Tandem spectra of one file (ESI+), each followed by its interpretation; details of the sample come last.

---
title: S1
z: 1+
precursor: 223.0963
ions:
- [177.0544, 100, "C10H9O3+ (C2H6O lost)"]
- [191.0701, 73, "C11H11O3+ (CH4O lost)"]
- [131.0491, 62, "C9H7O+ (C3H8O3 lost)"]
- [159.0439, 34, "C10H7O2+ (C2H8O2 lost)"]
- [223.0962, 23, "precursor"]
- [103.0545, 10, "C8H7+"]
- [123.0805, 6, "C8H11O+"]
- [163.0751, 6, "C10H11O2+ (C2H4O2 lost)"]
- [91.0547, 3]
- [107.0494, 3]
- [191.0336, 3]
-> Likely formula C12H14O4 ([M+H]+, ion C12H15O4+). Confidence 0.91. Eluted at 243 s.
Possible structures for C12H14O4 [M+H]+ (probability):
- dimethyl 2-benzylpropanedioate, COC(=O)C(Cc1ccccc1)C(=O)OC, p=6%
- dimethyl 3,3a,6,6a-tetrahydropentalene-1,4-dicarboxylate, COC(=O)C1=CCC2C(C(=O)OC)=CCC12, p=4%
- not listed, p=90%

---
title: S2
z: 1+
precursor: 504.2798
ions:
- [203.1794, 100, "C15H23+"]
- [127.0391, 45, "C6H7O3+"]
- [85.0289, 41, "C4H5O2+"]
- [105.0186, 36, "C3H5O4+"]
- [95.0860, 24, "C7H11+"]
- [97.0288, 23, "C5H5O2+"]
- [147.1168, 22, "C11H15+"]
- [109.1015, 17, "C8H13+"]
- [87.0082, 15, "C3H3O3+"]
- [145.0494, 15, "C6H9O4+"]
- [109.0287, 15, "C6H5O2+"]
- [231.0497, 13, "C9H11O7+"]
- [221.1901, 13, "C15H25O+"]
- [107.0859, 12, "C8H11+"]
- [201.1635, 11, "C15H21+"]
- [119.0857, 11, "C9H11+"]
- [159.0288, 10, "C6H7O5+"]
- [161.1324, 10, "C12H17+"]
- [105.0702, 10, "C8H9+"]
- [99.0444, 9, "C5H7O2+"]
- [133.1011, 8, "C10H13+"]
- [81.0704, 8, "C6H9+"]
-> Likely formula C24H38O10 ([M+NH4]+, ion C24H42NO10+). Confidence 0.98. Eluted at 243 s.

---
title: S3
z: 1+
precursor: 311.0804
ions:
- [311.0804, 100, "precursor"]
- [156.0766, 64, "C6H10N3O2+ (*Nc1cc(OC)nc(OC)n1)"]
- [156.0112, 56, "C6H6NO2S+ (*S(=O)(=O)c1ccc(N)cc1)"]
- [108.0447, 30, "C6H6NO+"]
- [245.1030, 19, "C12H13N4O2+ (H2O2S lost)"]
- [92.0499, 14, "C6H6N+ (*c1ccc(N)cc1)"]
- [218.0229, 10, "C6H8N3O4S+ (*S(=O)(=O)Nc1cc(OC)nc(OC)n1)"]
- [155.0687, 4]
- [173.0581, 4]
- [230.0795, 4]
- [154.0611, 3, "C6H8N3O2+ (*Nc1cc(OC)nc(OC)n1)"]
- [127.0504, 3, "C5H7N2O2+"]
- [110.0603, 2, "C6H8NO+"]
-> C12H14N4O4S, seen as [M+H]+. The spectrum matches Sulfadimethoxine, c1(OC)cc(NS(=O)(=O)c2ccc(N)cc2)nc(OC)n1 (MSI level 2). Eluted at 244 s.

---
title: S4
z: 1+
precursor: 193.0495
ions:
- [193.0494, 100, "precursor"]
- [147.0439, 77, "C9H7O2+ (CH2O2 lost)"]
- [175.0388, 48, "C10H7O3+ (H2O lost)"]
- [165.0545, 38, "C9H9O3+ (CO lost)"]
- [119.0493, 12, "C8H7O+ (C2H2O3 lost)"]
- [91.0546, 11, "C7H7+"]
- [149.0596, 2]
- [105.0701, 2]
- [93.0703, 2]
-> The ion is C10H9O4+. Confidence 1.00. Eluted at 244 s.

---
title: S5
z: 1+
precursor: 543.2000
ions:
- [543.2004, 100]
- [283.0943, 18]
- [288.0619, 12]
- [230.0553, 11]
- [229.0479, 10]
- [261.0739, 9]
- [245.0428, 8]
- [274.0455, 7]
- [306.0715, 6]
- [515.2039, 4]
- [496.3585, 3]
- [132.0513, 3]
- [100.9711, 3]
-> Unassigned. Eluted at 250 s.

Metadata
Source: Stachytarpheta cayennensis
MS platform: Q Exactive
Method: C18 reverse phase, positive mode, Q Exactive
Latitude and longitude as deposited: 21.63 N, 158.04 W
Extract: methanol-water (4:1)
Material: plant
Data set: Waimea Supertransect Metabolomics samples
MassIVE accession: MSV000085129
